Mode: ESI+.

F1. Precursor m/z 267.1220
#1 149.096(738) = C10H13O+ (C4H6O4 lost)
#2 163.111(84) = C11H15O+ (C3H4O4 lost)
#3 167.106(65) = C10H15O2+ (C4H4O3 lost)
#4 187.111(59) = C13H15O+ (CH4O4 lost)
#5 194.779(31)
#6 194.865(42)
#7 194.931(33)
#8 203.106(217) = C13H15O2+ (CH2O2 + H2O lost)
#9 205.122(109) = C13H17O2+ (CH2O3 lost)
#10 211.060(52) = C10H11O5+ (C4H8 lost)
#11 221.117(369) = C13H17O3+ (CH2O2 lost)
#12 223.132(133) = C13H19O3+ (CO2 lost)
#13 231.101(920) = C14H15O3+ (2 H2O lost)
#14 239.139(81)
#15 249.112(999) = C14H17O4+ (H2O lost)
Which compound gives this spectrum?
Likely formula C14H18O5 ([M+H]+, ion C14H19O5+). Elutes at 6.2 min.

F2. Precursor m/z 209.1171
#1 135.044(110) = C8H7O2+ (C4H10O lost)
#2 139.039(413) = C7H7O3+ (C5H10 lost)
#3 153.054(999) = C8H9O3+ (C4H8 lost)
What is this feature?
Ion formula C12H17O3+; adduct and structure open. Elutes at 8.6 min.

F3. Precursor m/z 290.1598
#1 70.077(42)
#2 70.082(41)
#3 70.090(32)
#4 70.093(67)
#5 70.098(59)
#6 85.028(167) = C4H5O2+
#7 101.023(566) = C4H5O3+ (C9H19NO3 lost)
#8 120.100(36)
#9 129.054(999) = C6H9O3+ (C7H15NO3 lost)
#10 144.101(37)
#11 147.065(282) = C6H11O4+ (C7H13NO2 lost)
#12 185.044(172)
#13 194.857(36)
#14 194.935(33)
#15 231.086(865) = C10H15O6+ (C3H9N lost)
#16 270.223(43)
Identity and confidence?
Ion formula C13H24NO6+; adduct and structure open. Class: Fatty Acyls. Elutes at 3.8 min.

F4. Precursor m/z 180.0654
#1 70.921(60)
#2 105.033(999) = C7H5O+ benzoyl
#3 142.952(40)
#4 143.015(51)
#5 162.055(260) = C9H8NO2+ (H2O lost)
What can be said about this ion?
[M+H]+ of C9H9NO3: Hippuric acid, O=C(O)CNC(=O)c1ccccc1. Class: Benzene and substituted derivatives. Elutes at 7.2 min.
Candidates for C9H9NO3 [M+H]+, with the chance of each: Hippuric acid, O=C(O)CNC(=O)c1ccccc1: 0.91; none of these: 0.09

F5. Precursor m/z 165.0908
#1 67.054(52) = C5H7+ (C5H6O2 lost)
#2 70.921(33)
#3 109.101(226) = C8H13+ (C2O2 lost)
#4 119.085(97) = C9H11+ (CH2O2 lost)
#5 120.105(34)
#6 137.096(999) = C9H13O+ (CO lost)
What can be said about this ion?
Ion formula C10H13O2+; adduct and structure open. Elutes at 8.4 min.

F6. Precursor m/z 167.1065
#1 70.921(49)
#2 79.054(36)
#3 93.069(62) = C7H9+ (C3H6O2 lost)
#4 107.085(196) = C8H11+ (C2H4O2 lost)
#5 121.101(999) = C9H13+ (CH2O2 lost)
#6 130.849(34)
#7 131.085(139) = C10H11+ (2 H2O lost)
#8 139.111(66) = C9H15O+ (CO lost)
#9 143.034(40)
#10 149.022(40)
#11 149.096(726) = C10H13O+ (H2O lost)
#12 149.132(93)
Which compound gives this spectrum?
Likely formula C10H14O2 ([M+H]+, ion C10H15O2+). Class: Lactones. Elutes at 6.8 min.

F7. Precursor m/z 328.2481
#1 149.132(146) = C11H17+ (C7H17NO4 lost)
#2 167.143(117) = C11H19O+ (C7H15NO3 lost)
#3 269.174(999) = C15H25O4+ (C3H9N lost)
Annotation?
Ion formula C18H34NO4+; adduct and structure open. Class: Fatty Acyls. Elutes at 8.6 min.

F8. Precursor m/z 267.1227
#1 93.069(113) = C7H9+ (C7H10O5 lost)
#2 105.069(234) = C8H9+ (C6H10O5 lost)
#3 111.044(75) = C6H7O2+ (C8H12O3 lost)
#4 120.097(37)
#5 121.064(999) = C8H9O+ (C6H10O4 lost)
#6 129.054(214) = C6H9O3+ (C8H10O2 lost)
#7 147.065(260) = C6H11O4+ (C8H8O lost)
#8 194.834(39)
#9 194.865(37)
#10 194.895(31)
#11 194.924(46)
#12 194.944(31)
#13 194.992(43)
#14 195.064(37)
#15 195.070(37)
Annotation?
Ion formula C14H19O5+; adduct and structure open. Elutes at 9.5 min.

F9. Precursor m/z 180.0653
#1 105.033(999) = C7H5O+ benzoyl
#2 134.061(31)
#3 162.055(243) = C9H8NO2+ (H2O lost)
Which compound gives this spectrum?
[M+H]+ of C9H9NO3: Hippuric acid, O=C(O)CNC(=O)c1ccccc1. Class: Benzene and substituted derivatives. Elutes at 5.5 min.
Candidates for C9H9NO3 [M+H]+, with the chance of each: Hippuric acid, O=C(O)CNC(=O)c1ccccc1: 0.91; none of these: 0.09

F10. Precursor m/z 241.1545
#1 84.080(217) = C5H10N+ (C7H11NO3 lost)
#2 128.107(313) = C7H14NO+ (C5H7NO2 lost)
#3 144.101(163) = C7H14NO2+ (C5H7NO lost)
#4 168.102(56) = C9H14NO2+ (C3H7NO lost)
#5 196.096(999) = C10H14NO3+ (C2H7N lost)
#6 213.159(35)
Best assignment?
Ion formula C12H21N2O3+; adduct and structure open. Elutes at 1.4 min.

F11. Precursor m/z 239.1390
#1 134.096(999) = C9H12N+ (C3H7NO3 lost)
#2 176.107(31)
#3 179.117(67) = C10H15N2O+ (C2H4O2 lost)
#4 193.133(87) = C11H17N2O+ (CH2O2 lost)
#5 197.128(507) = C10H17N2O2+ (C2H2O lost)
#6 203.117(38)
#7 221.128(282) = C12H17N2O2+ (H2O lost)
What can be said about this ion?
Likely formula C12H18N2O3 ([M+H]+, ion C12H19N2O3+). Class: Carboxylic acids and derivatives. Elutes at 6.1 min.
Candidates for C12H18N2O3 [M+H]+, with the chance of each: CC(=O)NC(CCCCn1cccc1)C(=O)O (in silico): 0.13; CC(=O)c1cccn1CCCCC(N)C(=O)O (in silico): 0.06; none of these: 0.81

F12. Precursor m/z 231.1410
#1 97.064(31)
#2 132.102(66)
#3 133.105(55) = C7H17S+ (C5H6O2 lost)
#4 135.116(330) = C10H15+ (C2H8O2S lost)
#5 143.089(39)
#6 153.127(999) = C10H17O+ (C2H6OS lost)
#7 171.138(307) = C10H19O2+ (C2H4S lost)
#8 194.846(37)
#9 194.884(32)
#10 194.919(36)
#11 194.967(41)
#12 195.014(32)
#13 213.126(46)
#14 213.167(48)
What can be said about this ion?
Ion formula C12H23O2S+; adduct and structure open. Elutes at 7.7 min.

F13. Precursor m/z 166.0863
#1 70.921(60)
#2 89.018(34)
#3 120.080(999) = C8H10N+ (CH2O2 lost)
#4 120.102(36)
#5 143.026(54)
Which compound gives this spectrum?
Likely formula C9H11NO2 ([M+H]+, ion C9H12NO2+). Elutes at 5.9 min.
Candidates for C9H11NO2 [M+H]+, with the chance of each: Phenylalanine, NC(Cc1ccccc1)C(=O)O: 0.26; Atrolactamide, CC(O)(C(N)=O)c1ccccc1: 0.06; none of these: 0.68

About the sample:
Species: Homo sapiens
Mass spectrometer: LTQ Orbitrap
Time: 24 h
Method: positive ionization, DDA, LTQ Orbitrap
Material: urine
Treatment: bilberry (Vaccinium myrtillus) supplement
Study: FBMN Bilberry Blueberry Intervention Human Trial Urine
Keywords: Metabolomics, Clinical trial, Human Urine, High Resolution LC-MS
